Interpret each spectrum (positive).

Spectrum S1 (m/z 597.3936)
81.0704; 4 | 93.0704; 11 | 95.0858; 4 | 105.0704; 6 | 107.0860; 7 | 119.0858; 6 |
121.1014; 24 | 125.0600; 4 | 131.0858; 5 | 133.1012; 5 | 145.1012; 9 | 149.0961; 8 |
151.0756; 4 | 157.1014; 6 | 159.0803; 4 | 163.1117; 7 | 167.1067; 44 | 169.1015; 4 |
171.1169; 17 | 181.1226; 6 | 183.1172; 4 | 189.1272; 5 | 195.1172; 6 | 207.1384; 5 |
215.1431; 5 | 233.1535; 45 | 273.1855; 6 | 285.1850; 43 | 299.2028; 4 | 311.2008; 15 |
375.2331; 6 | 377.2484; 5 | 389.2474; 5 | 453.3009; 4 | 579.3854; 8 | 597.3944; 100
Ion formula probably C40H53O4+. RT = 10.1 min.
Annotated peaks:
- 597.3944 C40H53O4+ precursor
- 579.3854 C40H51O3+ loss of H2O
- 453.3009 C29H41O4+ loss of C11H12
- 389.2474 C27H33O2+
- 377.2484 C26H33O2+
- 375.2331 C26H31O2+
- 311.2008 C21H27O2+
- 285.1850 C19H25O2+
- 273.1855 C18H25O2+
- 233.1535 C15H21O2+
- 215.1431 C15H19O+
- 207.1384 C13H19O2+
- 195.1172 C15H15+
- 189.1272 C13H17O+
- 183.1172 C14H15+
- 181.1226 C11H17O2+
- 171.1169 C13H15+
- 169.1015 C13H13+
- 167.1067 C10H15O2+
- 163.1117 C11H15O+
- 159.0803 C11H11O+
- 157.1014 C12H13+
- 151.0756 C9H11O2+
- 149.0961 C10H13O+
- 145.1012 C11H13+
- 133.1012 C10H13+
- 131.0858 C10H11+
- 125.0600 C7H9O2+
- 121.1014 C9H13+
- 119.0858 C9H11+
- 107.0860 C8H11+
- 105.0704 C8H9+
- 95.0858 C7H11+
- 93.0704 C7H9+
- 81.0704 C6H9+

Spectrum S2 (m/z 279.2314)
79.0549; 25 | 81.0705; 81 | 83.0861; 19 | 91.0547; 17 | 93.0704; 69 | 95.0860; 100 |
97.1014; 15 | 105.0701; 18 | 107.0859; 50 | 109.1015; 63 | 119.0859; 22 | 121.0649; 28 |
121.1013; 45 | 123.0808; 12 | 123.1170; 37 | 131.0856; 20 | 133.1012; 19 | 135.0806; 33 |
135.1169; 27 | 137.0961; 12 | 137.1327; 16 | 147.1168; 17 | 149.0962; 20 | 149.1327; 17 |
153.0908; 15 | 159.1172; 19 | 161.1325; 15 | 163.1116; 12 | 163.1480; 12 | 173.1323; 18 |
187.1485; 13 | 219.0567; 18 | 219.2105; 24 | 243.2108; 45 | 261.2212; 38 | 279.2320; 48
The ion is C18H31O2+. RT = 10.3 min.
Annotated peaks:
- 279.2320 C18H31O2+ precursor
- 261.2212 C18H29O+ loss of H2O
- 243.2108 C18H27+ loss of 2 H2O
- 219.2105 C16H27+ loss of C2H4O2
- 163.1480 C12H19+ loss of C6H12O2
- 163.1116 C11H15O+ loss of C7H16O
- 161.1325 C12H17+ loss of C6H14O2
- 153.0908 C9H13O2+ loss of C9H18
- 149.1327 C11H17+ loss of C7H14O2
- 149.0962 C10H13O+ loss of C8H18O
- 147.1168 C11H15+ loss of C7H16O2
- 137.1327 C10H17+ loss of C8H14O2
- 137.0961 C9H13O+ loss of C9H18O
- 135.1169 C10H15+ loss of C8H16O2
- 135.0806 C9H11O+ loss of C9H20O
- 133.1012 C10H13+ loss of C8H18O2
- 131.0856 C10H11+ loss of C8H20O2
- 123.1170 C9H15+ loss of C9H16O2
- 123.0808 C8H11O+ loss of C10H20O
- 121.1013 C9H13+ loss of C9H18O2
- 121.0649 C8H9O+ loss of C10H22O
- 119.0859 C9H11+ loss of C9H20O2
- 109.1015 C8H13+ loss of C10H18O2
- 107.0859 C8H11+ loss of C10H20O2
- 105.0701 C8H9+ loss of C10H22O2
- 97.1014 C7H13+ loss of C11H18O2
- 95.0860 C7H11+ loss of C11H20O2
- 93.0704 C7H9+ loss of C11H22O2
- 91.0547 C7H7+ loss of C11H24O2
- 83.0861 C6H11+ loss of C12H20O2
- 81.0705 C6H9+ loss of C12H22O2
- 79.0549 C6H7+

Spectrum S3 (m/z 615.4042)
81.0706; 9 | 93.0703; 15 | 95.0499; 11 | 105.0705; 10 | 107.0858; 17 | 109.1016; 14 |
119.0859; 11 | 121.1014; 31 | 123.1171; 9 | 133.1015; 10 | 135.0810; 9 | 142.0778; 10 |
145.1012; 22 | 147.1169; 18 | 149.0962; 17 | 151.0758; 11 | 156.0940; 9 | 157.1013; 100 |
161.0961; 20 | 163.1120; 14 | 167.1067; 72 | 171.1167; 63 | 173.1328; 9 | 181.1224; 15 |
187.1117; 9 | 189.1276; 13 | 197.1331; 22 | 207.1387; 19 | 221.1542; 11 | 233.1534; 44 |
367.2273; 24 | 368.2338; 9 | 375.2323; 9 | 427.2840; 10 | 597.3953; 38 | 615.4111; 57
Unknown. RT = 10.1 min

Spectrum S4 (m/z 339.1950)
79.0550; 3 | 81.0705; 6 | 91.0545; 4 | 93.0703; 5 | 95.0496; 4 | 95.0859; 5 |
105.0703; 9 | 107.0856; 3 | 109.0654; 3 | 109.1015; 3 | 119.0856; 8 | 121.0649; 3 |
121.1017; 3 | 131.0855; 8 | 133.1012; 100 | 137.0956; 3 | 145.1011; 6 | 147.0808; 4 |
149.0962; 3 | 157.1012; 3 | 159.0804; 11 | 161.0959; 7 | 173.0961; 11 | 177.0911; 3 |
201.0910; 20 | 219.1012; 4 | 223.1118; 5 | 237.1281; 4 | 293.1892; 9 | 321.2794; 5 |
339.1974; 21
The ion is C22H27O3+. RT = 10.1 min.
Annotated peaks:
- 339.1974 C22H27O3+ precursor
- 223.1118 C16H15O+ loss of C6H12O2
- 201.0910 C13H13O2+ loss of C9H14O
- 173.0961 C12H13O+ loss of C10H14O2
- 161.0959 C11H13O+ loss of C11H14O2
- 159.0804 C11H11O+ loss of C11H16O2
- 147.0808 C10H11O+ loss of C12H16O2
- 145.1011 C11H13+ loss of C11H14O3
- 133.1012 C10H13+
- 131.0855 C10H11+
- 119.0856 C9H11+
- 105.0703 C8H9+
- 95.0859 C7H11+
- 95.0496 C6H7O+
- 93.0703 C7H9+
- 81.0705 C6H9+

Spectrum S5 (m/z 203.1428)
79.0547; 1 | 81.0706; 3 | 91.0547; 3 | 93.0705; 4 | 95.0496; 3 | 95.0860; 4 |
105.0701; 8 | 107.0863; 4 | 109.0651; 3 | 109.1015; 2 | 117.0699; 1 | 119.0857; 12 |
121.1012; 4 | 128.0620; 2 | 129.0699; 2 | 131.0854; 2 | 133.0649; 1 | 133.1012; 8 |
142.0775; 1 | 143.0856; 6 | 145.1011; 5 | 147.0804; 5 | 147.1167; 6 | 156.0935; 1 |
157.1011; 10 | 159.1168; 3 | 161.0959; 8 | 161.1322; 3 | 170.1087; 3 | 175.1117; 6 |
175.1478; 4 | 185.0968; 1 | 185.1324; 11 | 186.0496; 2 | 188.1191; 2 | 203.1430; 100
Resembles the [M+H-H2O]+ spectrum of 3-(2-methylpropyl)-3a,4,5,6-tetrahydro-2-benzofuran-1(3h)-one (CC(C)CC1OC(=O)C2=CCCCC21, m/z 177.1274); the precursor differs by +C2H2. That gives C14H19O+. Reads as C2H2 more (two carbons and a double bond). The link is tentative. RT = 10.2 min.
Annotated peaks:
- 203.1430 C14H19O+ precursor
- 185.1324 C14H17+ loss of H2O
- 175.1478 C13H19+ loss of CO
- 175.1117 C12H15O+ loss of C2H4
- 170.1087 C13H14+•
- 161.1322 C12H17+ loss of C2H2O
- 161.0959 C11H13O+ loss of C3H6
- 159.1168 C12H15+ loss of C2H4O
- 157.1011 C12H13+ loss of C2H6O
- 147.1167 C11H15+ loss of C3H4O
- 147.0804 C10H11O+ loss of C4H8
- 145.1011 C11H13+ loss of C3H6O
- 143.0856 C11H11+ loss of C3H8O
- 133.1012 C10H13+ loss of C4H6O
- 133.0649 C9H9O+ loss of C5H10
- 131.0854 C10H11+ loss of C4H8O
- 129.0699 C10H9+ loss of C4H10O
- 121.1012 C9H13+ loss of C5H6O
- 119.0857 C9H11+ loss of C5H8O
- 117.0699 C9H9+ loss of C5H10O
- 109.1015 C8H13+ loss of C6H6O
- 109.0651 C7H9O+ loss of C7H10
- 107.0863 C8H11+ loss of C6H8O
- 105.0701 C8H9+ loss of C6H10O
- 95.0860 C7H11+ loss of C7H8O
- 95.0496 C6H7O+ loss of C8H12
- 93.0705 C7H9+ loss of C7H10O
- 91.0547 C7H7+ loss of C7H12O
- 81.0706 C6H9+ loss of C8H10O
- 79.0547 C6H7+ loss of C8H12O

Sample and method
Source given for the study: environmental samples
Acquired on: Q Exactive
Preparation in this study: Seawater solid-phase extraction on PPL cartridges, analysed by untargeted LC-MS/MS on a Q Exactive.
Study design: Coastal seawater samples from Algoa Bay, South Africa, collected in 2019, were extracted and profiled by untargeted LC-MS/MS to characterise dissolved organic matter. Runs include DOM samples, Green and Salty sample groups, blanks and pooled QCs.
Extract: PPL solid-phase extraction
Material: coastal sea water DOM
Data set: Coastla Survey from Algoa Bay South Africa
Keywords: DOM, South Africa, Algoa Bay, Environmental Metabolomics, NTS
